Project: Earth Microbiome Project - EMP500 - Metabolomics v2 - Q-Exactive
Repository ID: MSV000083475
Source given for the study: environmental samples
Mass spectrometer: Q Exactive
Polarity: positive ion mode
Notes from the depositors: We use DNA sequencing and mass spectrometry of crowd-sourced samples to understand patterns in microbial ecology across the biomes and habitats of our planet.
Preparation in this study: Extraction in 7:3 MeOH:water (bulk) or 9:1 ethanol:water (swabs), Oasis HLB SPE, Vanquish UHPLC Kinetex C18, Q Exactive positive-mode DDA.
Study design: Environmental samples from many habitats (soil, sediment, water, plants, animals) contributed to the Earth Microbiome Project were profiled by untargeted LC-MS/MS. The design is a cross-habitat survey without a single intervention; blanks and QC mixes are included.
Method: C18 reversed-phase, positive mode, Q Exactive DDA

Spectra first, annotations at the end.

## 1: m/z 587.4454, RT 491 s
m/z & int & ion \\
221.1535 & 100.00 & C14H21O2+ \\
119.0855 & 86.28 & C9H11+ \\
133.1010 & 82.23 & C10H13+ \\
165.0909 & 82.13 & C10H13O2+ \\
175.1480 & 69.34 & C13H19+ \\
121.1011 & 61.96 &  \\
95.0855 & 60.84 & C7H11+ \\
93.0699 & 59.57 & C7H9+ \\
107.0855 & 54.59 & C8H11+ \\
151.0752 & 54.30 & C9H11O2+ \\
207.1378 & 51.86 & C13H19O2+ \\
145.1010 & 51.71 & C11H13+ \\
109.1012 & 44.80 & C8H13+ \\
105.0698 & 43.90 & C8H9+ \\
81.0700 & 43.24 & C6H9+ \\
159.1166 & 41.80 & C12H15+ \\
173.1323 & 41.72 & C13H17+ \\
135.1167 & 41.31 &  \\
587.4456 & 40.41 & C40H59O3+ precursor \\
147.1167 & 39.26 & C11H15+ \\
203.1429 & 37.77 & C14H19O+ \\
157.1012 & 29.71 & C12H13+ \\
161.1325 & 26.76 & C12H17+ \\
123.0804 & 25.63 & C8H11O+ \\
131.0852 & 25.27 & C10H11+ \\
147.0802 & 23.89 & C10H11O+ \\
171.1169 & 22.55 & C13H15+ \\
163.1115 & 20.76 & C11H15O+ \\
189.1272 & 20.51 & C13H17O+ \\
187.1479 & 20.12 & C14H19+ \\
69.0702 & 19.32 & C5H9+ \\
67.0545 & 16.77 & C5H7+ \\
123.1167 & 16.43 & C9H15+ \\
137.0957 & 16.37 & C9H13O+ \\
57.0703 & 15.72 & C4H9+ \\
185.1321 & 15.61 & C14H17+ \\
## 2: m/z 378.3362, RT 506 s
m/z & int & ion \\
86.0965 & 100.00 & C5H12N+ \\
337.1827 & 26.29 &  \\
355.1925 & 20.28 &  \\
335.1651 & 15.49 &  \\
69.0702 & 5.95 & C5H9+ \\
350.3412 & 3.31 &  \\
270.1750 & 2.50 &  \\
354.0016 & 2.46 &  \\
67.9308 & 2.11 &  \\
## 3: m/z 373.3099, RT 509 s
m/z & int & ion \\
373.3101 & 100.00 & C25H41O2+ precursor \\
119.0854 & 32.89 & C9H11+ \\
105.0698 & 32.20 & C8H9+ \\
104.9924 & 31.35 &  \\
133.1011 & 31.23 & C10H13+ \\
81.0701 & 27.54 & C6H9+ \\
95.0853 & 27.25 & C7H11+ \\
91.0541 & 25.71 & C7H7+ \\
301.2114 & 21.75 &  \\
145.1009 & 20.64 & C11H13+ \\
131.0857 & 19.98 & C10H11+ \\
341.2840 & 17.16 & C24H37O+ (loss of CH4O) \\
69.0702 & 14.79 & C5H9+ \\
121.1009 & 14.36 &  \\
67.0545 & 13.70 & C5H7+ \\
93.0699 & 13.62 & C7H9+ \\
147.1165 & 13.45 & C11H15+ \\
203.1795 & 12.46 & C15H23+ (loss of C10H18O2) \\
135.1165 & 11.74 &  \\
107.0854 & 11.35 & C8H11+ \\
159.1166 & 10.92 & C12H15+ \\
175.1482 & 10.56 & C13H19+ (loss of C12H22O2) \\
189.1635 & 10.00 & C14H21+ (loss of C11H20O2) \\
117.0696 & 9.45 & C9H9+ \\
217.1951 & 9.22 & C16H25+ (loss of C9H16O2) \\
161.1320 & 9.17 & C12H17+ \\
109.1012 & 9.01 & C8H13+ \\
119.0081 & 8.76 &  \\
83.0857 & 8.54 & C6H11+ \\
79.0541 & 8.00 & C6H7+ \\
171.1168 & 6.86 & C13H15+ \\
97.1012 & 6.66 & C7H13+ \\
201.1639 & 6.61 & C15H21+ (loss of C10H20O2) \\
157.1019 & 5.95 & C12H13+ \\
225.1647 & 5.67 &  \\
55.0546 & 5.45 & C4H7+ \\
## 4: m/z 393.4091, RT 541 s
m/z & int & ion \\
95.0855 & 100.00 & C7H11+ \\
81.0700 & 99.22 & C6H9+ \\
109.1012 & 65.72 & C8H13+ \\
97.1012 & 48.73 & C7H13+ \\
83.0855 & 44.17 & C6H11+ \\
67.0546 & 41.48 & C5H7+ \\
393.4055 & 31.54 & C27H53O+ precursor \\
57.0704 & 30.08 & C4H9+ \\
71.0858 & 28.49 & C5H11+ \\
99.0804 & 27.78 & C6H11O+ \\
123.1168 & 25.37 & C9H15+ \\
69.0701 & 23.57 & C5H9+ \\
85.0648 & 21.94 & C5H9O+ \\
111.1167 & 20.67 & C8H15+ \\
85.1014 & 16.38 & C6H13+ \\
55.0547 & 11.69 & C4H7+ \\
137.1328 & 10.88 & C10H17+ \\
125.1317 & 6.23 & C9H17+ \\
151.1485 & 6.08 & C11H19+ \\
375.3994 & 5.01 & C27H51+ (loss of H2O) \\
257.7832 & 4.51 &  \\
75.0084 & 4.31 &  \\
73.0999 & 4.31 &  \\
80.1031 & 3.75 &  \\
## 5: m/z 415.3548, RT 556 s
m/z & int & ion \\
119.0854 & 100.00 & C9H11+ \\
104.9923 & 15.41 &  \\
91.0745 & 3.64 &  \\
80.0304 & 3.45 &  \\

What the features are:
1 (587.4454): The ion is C40H59O3+. This ion alone may not settle the call.
2 (378.3362): The ion is C24H44NO2+.
3 (373.3099): The ion is C25H41O2+.
4 (393.4091): Tentative composition C27H53O+.
Structure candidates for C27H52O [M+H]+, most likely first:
CCCCCCCCCCCCCCCCCCCCCCCC=CC(C)=O (in silico): 0.08
C=CCC(=O)CCCCCCCCCCCCCCCCCCCCCCC (in silico): 0.03
something else: 0.89
5 (415.3548): The ion is C26H48NaO2+. This ion alone may not settle the call.
